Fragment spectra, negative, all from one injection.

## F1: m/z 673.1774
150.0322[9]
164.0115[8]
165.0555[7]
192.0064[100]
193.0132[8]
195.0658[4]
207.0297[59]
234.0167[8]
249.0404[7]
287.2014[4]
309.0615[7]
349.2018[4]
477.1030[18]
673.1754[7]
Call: Ion formula probably C32H33O16-. Estimated probability 0.81. Energy setting: 27.5.
Peak formulas, by exact mass: 165.0555 = C9H9O3-; 207.0297 = C10H7O5-; 249.0404 = C12H9O6-; 309.0615 = C14H13O8-; 477.1030 = C22H21O12-; 673.1754 = precursor

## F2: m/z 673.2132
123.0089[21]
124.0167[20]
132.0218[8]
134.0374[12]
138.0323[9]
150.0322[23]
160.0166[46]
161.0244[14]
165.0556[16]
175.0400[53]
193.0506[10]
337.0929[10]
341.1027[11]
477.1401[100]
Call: Ion C33H37O15-, likely [M-H]- of C33H38O15; structure open. Class: Lignan glycosides. Estimated probability 0.99. Energy setting: 27.5.
Peak formulas, by exact mass: 124.0167 = C6H4O3-•; 134.0374 = C8H6O2-•; 150.0322 = C8H6O3-•; 161.0244 = C9H5O3-; 165.0556 = C9H9O3-; 175.0400 = C10H7O3-; 193.0506 = C10H9O4-; 337.0929 = C16H17O8-; 341.1027 = C19H17O6-; 477.1401 = C23H25O11-

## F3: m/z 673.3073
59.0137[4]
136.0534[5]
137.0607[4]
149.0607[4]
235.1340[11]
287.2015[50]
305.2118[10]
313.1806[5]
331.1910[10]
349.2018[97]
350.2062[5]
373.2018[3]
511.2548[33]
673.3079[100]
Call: Ion C32H49O15-, likely [M-H]- of C32H50O15; structure open. Estimated probability 0.98. Energy setting: 27.5.
Peak formulas, by exact mass: 59.0137 = C2H3O2-; 137.0607 = C8H9O2-; 235.1340 = C14H19O3-; 287.2015 = C19H27O2-; 305.2118 = C19H29O3-; 313.1806 = C20H25O3-; 331.1910 = C20H27O4-; 349.2018 = C20H29O5-; 511.2548 = C26H39O10-; 673.3079 = precursor

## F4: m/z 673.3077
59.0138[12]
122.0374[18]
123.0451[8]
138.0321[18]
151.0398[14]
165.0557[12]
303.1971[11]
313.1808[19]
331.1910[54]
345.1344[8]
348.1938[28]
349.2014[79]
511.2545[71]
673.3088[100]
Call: Ion C32H49O15-, likely [M-H]- of C32H50O15; structure open. Estimated probability 0.98. Energy setting: 27.5.
Peak formulas, by exact mass: 59.0138 = C2H3O2-; 122.0374 = C7H6O2-•; 123.0451 = C7H7O2-; 138.0321 = C7H6O3-•; 151.0398 = C8H7O3-; 165.0557 = C9H9O3-; 303.1971 = C19H27O3-; 313.1808 = C20H25O3-; 331.1910 = C20H27O4-; 345.1344 = C19H21O6-; 348.1938 = C20H28O5-•; 349.2014 = C20H29O5-; 511.2545 = C26H39O10-; 673.3088 = precursor

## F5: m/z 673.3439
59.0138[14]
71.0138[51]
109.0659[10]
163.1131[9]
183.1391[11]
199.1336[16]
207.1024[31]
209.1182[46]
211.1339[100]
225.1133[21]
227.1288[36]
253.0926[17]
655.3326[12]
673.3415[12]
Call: The ion is C33H53O14-. Estimated probability 0.93. Energy setting: 27.5.
Peak formulas, by exact mass: 59.0138 = C2H3O2-; 71.0138 = C3H3O2-; 109.0659 = C7H9O-; 163.1131 = C11H15O-; 183.1391 = C11H19O2-; 199.1336 = C11H19O3-; 207.1024 = C12H15O3-; 209.1182 = C12H17O3-; 211.1339 = C12H19O3-; 225.1133 = C12H17O4-; 227.1288 = C12H19O4-; 253.0926 = C9H17O8-; 655.3326 = C33H51O13- (H2O lost); 673.3415 = precursor

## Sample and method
Species named by the depositors: Ardisia japonica
Mass spectrometer: Q Exactive
Data set: Reference metabolome of Ardisia japonica, several tissues, redundant spectra removed
